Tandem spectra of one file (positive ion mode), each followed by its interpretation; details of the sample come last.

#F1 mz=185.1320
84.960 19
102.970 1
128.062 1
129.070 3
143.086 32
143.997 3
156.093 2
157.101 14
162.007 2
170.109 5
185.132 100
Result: The ion is C14H17+. Estimated probability 1.00. Observed at 309 s.
Fragment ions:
129.070 C10H9+ (loss of C4H8)
143.086 C11H11+ (loss of C3H6)
157.101 C12H13+ (loss of C2H4)
170.109 C13H14+•
185.132 C14H17+ (precursor)

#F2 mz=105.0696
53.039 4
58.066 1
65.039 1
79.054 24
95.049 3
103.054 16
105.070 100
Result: The ion is C8H9+. Estimated probability 1.00. Observed at 308 s.
Fragment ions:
53.039 C4H5+ (loss of C4H4)
65.039 C5H5+ (loss of C3H4)
79.054 C6H7+ (loss of C2H2)
105.070 C8H9+ (precursor)

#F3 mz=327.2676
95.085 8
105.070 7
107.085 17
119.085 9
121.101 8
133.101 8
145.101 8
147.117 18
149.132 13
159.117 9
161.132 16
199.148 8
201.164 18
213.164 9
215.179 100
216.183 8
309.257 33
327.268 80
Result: The ion is C23H35O+. Estimated probability 1.00. Observed at 307 s.
Fragment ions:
95.085 C7H11+
105.070 C8H9+
107.085 C8H11+
119.085 C9H11+
121.101 C9H13+
133.101 C10H13+ (loss of C13H22O)
145.101 C11H13+ (loss of C12H22O)
147.117 C11H15+ (loss of C12H20O)
149.132 C11H17+ (loss of C12H18O)
159.117 C12H15+ (loss of C11H20O)
161.132 C12H17+ (loss of C11H18O)
199.148 C15H19+ (loss of C8H16O)
201.164 C15H21+ (loss of C8H14O)
213.164 C16H21+ (loss of C7H14O)
215.179 C16H23+ (loss of C7H12O)
309.257 C23H33+ (loss of H2O)
327.268 C23H35O+ (precursor)
Chance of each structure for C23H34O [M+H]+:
C=C1C=CCC23CCC4C(CCC5CC(O)CCC54C)C2CCC13 (0.07)
C#CC(C)C1CCC2C3CC=C4CC(O)CCC4(C)C3CCC12C (0.06)
CC1CC(O)CC2CCC3=C4CCC5CCCCC5C4=CCC3C12 (0.03)
none of these (0.84)

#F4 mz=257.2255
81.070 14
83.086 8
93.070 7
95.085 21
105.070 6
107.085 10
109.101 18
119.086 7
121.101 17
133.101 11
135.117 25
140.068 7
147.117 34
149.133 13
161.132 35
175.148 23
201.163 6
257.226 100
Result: The ion is C19H29+. Likely class: Steroids and steroid derivatives. Estimated probability 1.00. Observed at 305 s.
Fragment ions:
81.070 C6H9+ (loss of C13H20)
83.086 C6H11+ (loss of C13H18)
93.070 C7H9+ (loss of C12H20)
95.085 C7H11+ (loss of C12H18)
105.070 C8H9+ (loss of C11H20)
107.085 C8H11+ (loss of C11H18)
109.101 C8H13+ (loss of C11H16)
119.086 C9H11+ (loss of C10H18)
121.101 C9H13+ (loss of C10H16)
133.101 C10H13+ (loss of C9H16)
135.117 C10H15+ (loss of C9H14)
147.117 C11H15+ (loss of C8H14)
149.133 C11H17+ (loss of C8H12)
161.132 C12H17+ (loss of C7H12)
175.148 C13H19+ (loss of C6H10)
201.163 C15H21+ (loss of C4H8)
257.226 C19H29+ (precursor)
Chance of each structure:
Androstane-3,17-diol, CC12CCC3C(CCC4CC(O)CCC43C)C1CCC2O as [M+H-2H2O]+ (0.08)
CC12CCCC1C1CC=C3CC(O)CCC3(C)C1CC2 as [M+H-H2O]+ (0.08)
CC12CCCC=C1CCC1C2CCC2(C)C(O)CCC12 as [M+H-H2O]+ (0.08)
none of these (0.76)

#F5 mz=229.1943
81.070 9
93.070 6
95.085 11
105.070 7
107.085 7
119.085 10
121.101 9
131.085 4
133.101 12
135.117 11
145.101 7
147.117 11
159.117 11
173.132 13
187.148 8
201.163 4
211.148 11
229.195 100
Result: The ion is C17H25+. Estimated probability 0.99. Observed at 307 s.
Fragment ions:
81.070 C6H9+ (loss of C11H16)
93.070 C7H9+ (loss of C10H16)
95.085 C7H11+ (loss of C10H14)
105.070 C8H9+ (loss of C9H16)
107.085 C8H11+ (loss of C9H14)
119.085 C9H11+ (loss of C8H14)
121.101 C9H13+ (loss of C8H12)
131.085 C10H11+ (loss of C7H14)
133.101 C10H13+ (loss of C7H12)
135.117 C10H15+ (loss of C7H10)
145.101 C11H13+ (loss of C6H12)
147.117 C11H15+ (loss of C6H10)
159.117 C12H15+ (loss of C5H10)
173.132 C13H17+ (loss of C4H8)
187.148 C14H19+ (loss of C3H6)
201.163 C15H21+ (loss of C2H4)
229.195 C17H25+ (precursor)

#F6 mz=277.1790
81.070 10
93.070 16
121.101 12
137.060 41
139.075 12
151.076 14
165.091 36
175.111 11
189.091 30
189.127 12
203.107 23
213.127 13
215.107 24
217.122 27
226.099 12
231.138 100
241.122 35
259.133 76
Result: The ion is C17H25O3+. Estimated probability 1.00. Observed at 303 s.
Fragment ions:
81.070 C6H9+ (loss of C11H16O3)
93.070 C7H9+ (loss of C10H16O3)
121.101 C9H13+ (loss of C8H12O3)
137.060 C8H9O2+ (loss of C9H16O)
139.075 C8H11O2+ (loss of C9H14O)
151.076 C9H11O2+ (loss of C8H14O)
165.091 C10H13O2+ (loss of C7H12O)
175.111 C12H15O+ (loss of C5H10O2)
189.091 C12H13O2+ (loss of C5H12O)
189.127 C13H17O+ (loss of C4H8O2)
203.107 C13H15O2+ (loss of C4H10O)
213.127 C15H17O+ (loss of C2H8O2)
215.107 C14H15O2+ (loss of C3H10O)
217.122 C14H17O2+ (loss of C3H8O)
231.138 C15H19O2+ (loss of C2H6O)

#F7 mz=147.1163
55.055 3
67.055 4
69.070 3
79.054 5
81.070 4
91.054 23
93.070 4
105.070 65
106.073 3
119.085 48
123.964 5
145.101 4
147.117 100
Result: The ion is C11H15+. Estimated probability 1.00. Observed at 307 s.
Fragment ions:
55.055 C4H7+ (loss of C7H8)
67.055 C5H7+ (loss of C6H8)
69.070 C5H9+ (loss of C6H6)
79.054 C6H7+ (loss of C5H8)
81.070 C6H9+ (loss of C5H6)
91.054 C7H7+ (loss of C4H8)
93.070 C7H9+ (loss of C4H6)
105.070 C8H9+ (loss of C3H6)
119.085 C9H11+ (loss of C2H4)
147.117 C11H15+ (precursor)

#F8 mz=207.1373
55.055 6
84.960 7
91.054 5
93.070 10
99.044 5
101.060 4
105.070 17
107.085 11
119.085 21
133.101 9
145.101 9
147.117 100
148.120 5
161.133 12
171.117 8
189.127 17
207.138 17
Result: The ion is C13H19O2+. Estimated probability 1.00. Observed at 306 s.
Fragment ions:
55.055 C4H7+ (loss of C9H12O2)
91.054 C7H7+ (loss of C6H12O2)
93.070 C7H9+ (loss of C6H10O2)
99.044 C5H7O2+ (loss of C8H12)
101.060 C5H9O2+ (loss of C8H10)
105.070 C8H9+ (loss of C5H10O2)
107.085 C8H11+ (loss of C5H8O2)
119.085 C9H11+ (loss of C4H8O2)
133.101 C10H13+ (loss of C3H6O2)
145.101 C11H13+ (loss of C2H6O2)
147.117 C11H15+ (loss of C2H4O2)
161.133 C12H17+ (loss of CH2O2)
171.117 C13H15+ (loss of 2 H2O)
189.127 C13H17O+ (loss of H2O)
207.138 C13H19O2+ (precursor)

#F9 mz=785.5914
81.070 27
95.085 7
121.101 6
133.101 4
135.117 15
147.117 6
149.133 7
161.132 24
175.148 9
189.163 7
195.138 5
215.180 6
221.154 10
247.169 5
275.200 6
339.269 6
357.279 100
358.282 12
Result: The ion is C48H81O8+. Likely class: Steroids and steroid derivatives. Estimated probability 1.00. Observed at 308 s.
Fragment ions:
81.070 C6H9+
95.085 C7H11+
121.101 C9H13+
133.101 C10H13+
135.117 C10H15+
147.117 C11H15+
149.133 C11H17+
161.132 C12H17+
175.148 C13H19+
189.163 C14H21+
195.138 C12H19O2+
215.180 C16H23+
221.154 C14H21O2+
247.169 C16H23O2+
275.200 C18H27O2+
339.269 C24H35O+
357.279 C24H37O2+
Chance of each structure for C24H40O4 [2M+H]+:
Hyodeoxycholic acid, CC(CCC(=O)O)C1CCC2C3CC(O)C4CC(O)CCC4(C)C3CCC12C (0.30)
ChenoDeoxyCholic acid, CC(CCC(=O)O)C1CCC2C3C(O)CC4CC(O)CCC4(C)C3CCC12C (0.12)
CC(CCC(=O)O)C1CCC2C3CCC4CC(O)CCC4(C)C3C(O)CC12C (0.04)
none of these (0.54)

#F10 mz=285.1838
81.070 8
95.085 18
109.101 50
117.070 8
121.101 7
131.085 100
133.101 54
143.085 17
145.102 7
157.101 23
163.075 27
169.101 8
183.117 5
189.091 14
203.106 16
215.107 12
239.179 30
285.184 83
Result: The ion is C19H25O2+. Estimated probability 1.00. Observed at 313 s.
Fragment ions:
81.070 C6H9+
95.085 C7H11+ (loss of C12H14O2)
109.101 C8H13+ (loss of C11H12O2)
117.070 C9H9+ (loss of C10H16O2)
121.101 C9H13+ (loss of C10H12O2)
131.085 C10H11+ (loss of C9H14O2)
133.101 C10H13+ (loss of C9H12O2)
143.085 C11H11+ (loss of C8H14O2)
145.102 C11H13+ (loss of C8H12O2)
157.101 C12H13+ (loss of C7H12O2)
163.075 C10H11O2+ (loss of C9H14)
169.101 C13H13+ (loss of C6H12O2)
183.117 C14H15+ (loss of C5H10O2)
189.091 C12H13O2+ (loss of C7H12)
203.106 C13H15O2+ (loss of C6H10)
215.107 C14H15O2+ (loss of C5H10)
239.179 C18H23+ (loss of CH2O2)
285.184 C19H25O2+ (precursor)

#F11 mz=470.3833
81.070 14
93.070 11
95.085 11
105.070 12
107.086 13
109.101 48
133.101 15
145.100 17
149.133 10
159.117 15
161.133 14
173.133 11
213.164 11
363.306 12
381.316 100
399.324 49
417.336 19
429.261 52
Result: C27H52NO5+; most likely C27H48O5 as [M+NH4]+. No structure assigned. Estimated probability 0.90. Observed at 304 s.
Fragment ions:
81.070 C6H9+
93.070 C7H9+
95.085 C7H11+
105.070 C8H9+
107.086 C8H11+
109.101 C8H13+
133.101 C10H13+
145.100 C11H13+
149.133 C11H17+
159.117 C12H15+
161.133 C12H17+
173.133 C13H17+
213.164 C16H21+
381.316 C27H41O+ (loss of H11NO4)
399.324 C27H43O2+ (loss of H9NO3)
417.336 C27H45O3+ (loss of 2 H2O + NH3)
Chance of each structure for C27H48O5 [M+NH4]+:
5beta-Bufol, CC(CCCC(C)(O)CO)C1CCC2C3C(O)CC4CC(O)CCC4(C)C3CC(O)C12C (0.14)
5b-Cholestane-3a,7a,12a,24,25-pentol, CC(CCC(O)C(C)(C)O)C1CCC2C3C(O)CC4CC(O)CCC4(C)C3CC(O)C12C (0.08)
5b-Cholestane-3a,7a,12a,23R,25-pentol, CC(CC(O)CC(C)(C)O)C1CCC2C3C(O)CC4CC(O)CCC4(C)C3CC(O)C12C (0.05)
5beta-cholestane-3alpha,7alpha,12alpha,24,26-pentol, CC(CO)C(O)CCC(C)C1CCC2C3C(O)CC4CC(O)CCC4(C)C3CC(O)C12C (0.04)
none of these (0.69)

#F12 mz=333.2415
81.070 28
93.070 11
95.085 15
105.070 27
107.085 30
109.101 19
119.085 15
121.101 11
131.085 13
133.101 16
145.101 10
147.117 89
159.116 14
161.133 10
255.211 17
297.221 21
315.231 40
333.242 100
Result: C21H33O3+; most likely C21H32O3 as [M+H]+. No structure assigned. Likely class: Steroids and steroid derivatives. Estimated probability 0.87. Observed at 315 s.
Fragment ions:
81.070 C6H9+
93.070 C7H9+
95.085 C7H11+
105.070 C8H9+
107.085 C8H11+
109.101 C8H13+
119.085 C9H11+
121.101 C9H13+
131.085 C10H11+
133.101 C10H13+
145.101 C11H13+ (loss of C10H20O3)
147.117 C11H15+ (loss of C10H18O3)
159.116 C12H15+ (loss of C9H18O3)
161.133 C12H17+ (loss of C9H16O3)
255.211 C19H27+ (loss of C2H6O3)
297.221 C21H29O+ (loss of 2 H2O)
315.231 C21H31O2+ (loss of H2O)
333.242 C21H33O3+ (precursor)
Chance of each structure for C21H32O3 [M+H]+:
Alfaxalone, CC(=O)C1CCC2C3CCC4CC(O)CCC4(C)C3C(=O)CC12C (0.30)
CC(=O)C1=CCC2C3CCC4CC(O)C(O)CC4(C)C3CCC12C (0.13)
21-Hydroxypregnenolone, CC12CCC(O)CC1=CCC1C2CCC2(C)C(C(=O)CO)CCC12 (0.12)
CC(=O)C1CCC2C3CC(O)=C4CC(O)CCC4(C)C3CCC12C (0.08)
none of these (0.37)

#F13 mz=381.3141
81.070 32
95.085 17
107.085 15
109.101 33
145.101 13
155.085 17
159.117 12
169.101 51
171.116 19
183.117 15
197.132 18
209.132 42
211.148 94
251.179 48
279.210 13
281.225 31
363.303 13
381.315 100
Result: The ion is C27H41O+. Estimated probability 1.00. Observed at 319 s.
Fragment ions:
81.070 C6H9+
95.085 C7H11+
107.085 C8H11+
109.101 C8H13+
145.101 C11H13+
155.085 C12H11+
159.117 C12H15+
169.101 C13H13+
171.116 C13H15+
183.117 C14H15+ (loss of C13H26O)
197.132 C15H17+ (loss of C12H24O)
209.132 C16H17+ (loss of C11H24O)
211.148 C16H19+ (loss of C11H22O)
251.179 C19H23+ (loss of C8H18O)
279.210 C21H27+ (loss of C6H14O)
281.225 C21H29+ (loss of C6H12O)
363.303 C27H39+ (loss of H2O)
381.315 C27H41O+ (precursor)

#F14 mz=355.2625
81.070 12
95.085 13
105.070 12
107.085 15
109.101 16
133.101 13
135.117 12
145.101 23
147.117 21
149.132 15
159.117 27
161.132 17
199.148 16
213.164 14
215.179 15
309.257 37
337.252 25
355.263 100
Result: 12-Ketolithocholic acid, C24H38O4, [M+H-2H2O]+, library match (level 2). SMILES CC(CCC(=O)O)C1CCC2C3CCC4CC(O)CCC4(C)C3CC(=O)C12C Isomers are not excluded. Observed at 313 s.
Fragment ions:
95.085 C7H11+
105.070 C8H9+
107.085 C8H11+
109.101 C8H13+
133.101 C10H13+
135.117 C10H15+
145.101 C11H13+
147.117 C11H15+
149.132 C11H17+
159.117 C12H15+ (loss of C12H20O2)
161.132 C12H17+ (loss of C12H18O2)
199.148 C15H19+ (loss of C9H16O2)
213.164 C16H21+ (loss of C8H14O2)
215.179 C16H23+ (loss of C8H12O2)
309.257 C23H33+ (loss of CH2O2)
337.252 C24H33O+ (loss of H2O)
355.263 C24H35O2+ (precursor)

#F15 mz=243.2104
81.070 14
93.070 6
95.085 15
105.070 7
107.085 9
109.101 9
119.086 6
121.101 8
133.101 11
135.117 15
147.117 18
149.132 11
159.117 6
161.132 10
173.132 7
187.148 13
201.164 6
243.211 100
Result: The ion is C18H27+. Estimated probability 1.00. Observed at 306 s.
Fragment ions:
81.070 C6H9+ (loss of C12H18)
93.070 C7H9+ (loss of C11H18)
95.085 C7H11+ (loss of C11H16)
105.070 C8H9+ (loss of C10H18)
107.085 C8H11+ (loss of C10H16)
109.101 C8H13+ (loss of C10H14)
119.086 C9H11+ (loss of C9H16)
121.101 C9H13+ (loss of C9H14)
133.101 C10H13+ (loss of C8H14)
135.117 C10H15+ (loss of C8H12)
147.117 C11H15+ (loss of C7H12)
149.132 C11H17+ (loss of C7H10)
159.117 C12H15+ (loss of C6H12)
161.132 C12H17+ (loss of C6H10)
173.132 C13H17+ (loss of C5H10)
187.148 C14H19+ (loss of C4H8)
201.164 C15H21+ (loss of C3H6)
243.211 C18H27+ (precursor)

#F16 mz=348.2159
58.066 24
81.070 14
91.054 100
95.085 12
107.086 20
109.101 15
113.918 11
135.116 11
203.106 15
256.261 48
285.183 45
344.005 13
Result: The ion is C20H30NO4+. Estimated probability 1.00. Observed at 314 s.
Fragment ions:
81.070 C6H9+
91.054 C7H7+
95.085 C7H11+
107.086 C8H11+
109.101 C8H13+
135.116 C10H15+
203.106 C13H15O2+ (loss of C7H15NO2)

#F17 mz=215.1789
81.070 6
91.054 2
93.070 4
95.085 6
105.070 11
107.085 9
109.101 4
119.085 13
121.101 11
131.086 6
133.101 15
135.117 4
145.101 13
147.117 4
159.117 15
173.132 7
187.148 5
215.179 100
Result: The ion is C16H23+. May be an in-source fragment. Estimated probability 1.00. Observed at 305 s.
Fragment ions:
81.070 C6H9+ (loss of C10H14)
91.054 C7H7+ (loss of C9H16)
93.070 C7H9+ (loss of C9H14)
95.085 C7H11+ (loss of C9H12)
105.070 C8H9+ (loss of C8H14)
107.085 C8H11+ (loss of C8H12)
109.101 C8H13+ (loss of C8H10)
119.085 C9H11+ (loss of C7H12)
121.101 C9H13+ (loss of C7H10)
131.086 C10H11+ (loss of C6H12)
133.101 C10H13+ (loss of C6H10)
135.117 C10H15+ (loss of C6H8)
145.101 C11H13+ (loss of C5H10)
147.117 C11H15+ (loss of C5H8)
159.117 C12H15+ (loss of C4H8)
173.132 C13H17+ (loss of C3H6)
187.148 C14H19+ (loss of C2H4)
215.179 C16H23+ (precursor)

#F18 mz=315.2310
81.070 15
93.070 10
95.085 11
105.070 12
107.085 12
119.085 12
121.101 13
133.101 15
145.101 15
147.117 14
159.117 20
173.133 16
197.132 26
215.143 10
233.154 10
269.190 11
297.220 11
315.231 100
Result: The ion is C21H31O2+. Estimated probability 1.00. Possibly an in-source product of F12. Observed at 315 s.
Fragment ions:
81.070 C6H9+
93.070 C7H9+
95.085 C7H11+
105.070 C8H9+
107.085 C8H11+
119.085 C9H11+ (loss of C12H20O2)
121.101 C9H13+ (loss of C12H18O2)
133.101 C10H13+ (loss of C11H18O2)
145.101 C11H13+ (loss of C10H18O2)
147.117 C11H15+ (loss of C10H16O2)
159.117 C12H15+ (loss of C9H16O2)
173.133 C13H17+ (loss of C8H14O2)
197.132 C15H17+ (loss of C6H14O2)
215.143 C15H19O+ (loss of C6H12O)
233.154 C15H21O2+ (loss of C6H10)
269.190 C19H25O+ (loss of C2H6O)
297.220 C21H29O+ (loss of H2O)
315.231 C21H31O2+ (precursor)

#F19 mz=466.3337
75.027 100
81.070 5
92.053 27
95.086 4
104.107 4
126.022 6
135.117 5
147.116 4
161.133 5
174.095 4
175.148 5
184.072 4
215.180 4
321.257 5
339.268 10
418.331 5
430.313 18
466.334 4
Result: C27H48NO3S+; most likely C27H47NO3S as [M+H]+. No structure assigned. Estimated probability 0.84. Observed at 318 s.
Fragment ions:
75.027 C3H7S+
81.070 C6H9+
92.053 C3H10NS+
95.086 C7H11+
104.107 C5H14NO+
126.022 C2H8NO3S+
135.117 C10H15+
147.116 C11H15+
161.133 C12H17+
174.095 C8H16NOS+
175.148 C13H19+
215.180 C16H23+
321.257 C24H33+ (loss of C3H15NO3S)
339.268 C24H35O+ (loss of C3H13NO2S)
418.331 C26H44NO3+ (loss of CH4S)
430.313 C27H44NOS+ (loss of 2 H2O)
466.334 C27H48NO3S+ (precursor)
Chance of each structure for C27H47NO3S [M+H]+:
CSCCNC(=O)CCC(C)C1CCC2C3CCC4CC(O)CCC4(C)C3CC(O)C12C (0.16)
CSCCNC(=O)CCC(C)C1CCC2C3C(O)CC4CC(O)CCC4(C)C3CCC12C (0.11)
CSCCNC(=O)CCC(C)C1CCC2C3CC(O)C4CC(O)CCC4(C)C3CCC12C (in silico) (0.03)
none of these (0.70)

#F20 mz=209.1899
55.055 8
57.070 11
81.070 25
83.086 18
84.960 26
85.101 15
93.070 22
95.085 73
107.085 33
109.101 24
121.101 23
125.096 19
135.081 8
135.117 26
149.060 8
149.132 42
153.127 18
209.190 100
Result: The ion is C14H25O+. Estimated probability 1.00. Observed at 320 s.
Fragment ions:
55.055 C4H7+ (loss of C10H18O)
57.070 C4H9+ (loss of C10H16O)
81.070 C6H9+ (loss of C8H16O)
83.086 C6H11+ (loss of C8H14O)
85.101 C6H13+ (loss of C8H12O)
93.070 C7H9+ (loss of C7H16O)
95.085 C7H11+ (loss of C7H14O)
107.085 C8H11+ (loss of C6H14O)
109.101 C8H13+ (loss of C6H12O)
121.101 C9H13+ (loss of C5H12O)
125.096 C8H13O+ (loss of C6H12)
135.117 C10H15+ (loss of C4H10O)
149.132 C11H17+ (loss of C3H8O)
153.127 C10H17O+ (loss of C4H8)
209.190 C14H25O+ (precursor)

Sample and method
Organism: Rattus norvegicus
Mass spectrometer: Q Exactive
Preparation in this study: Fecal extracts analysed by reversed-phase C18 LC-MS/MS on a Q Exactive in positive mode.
Treatment: control diet
Material: feces
Setting: chronic disruption of rhythms
Study: ONR Primary - Rat - fecal
Tags: ONR, Stool, metabolomics, sleep, GNPS
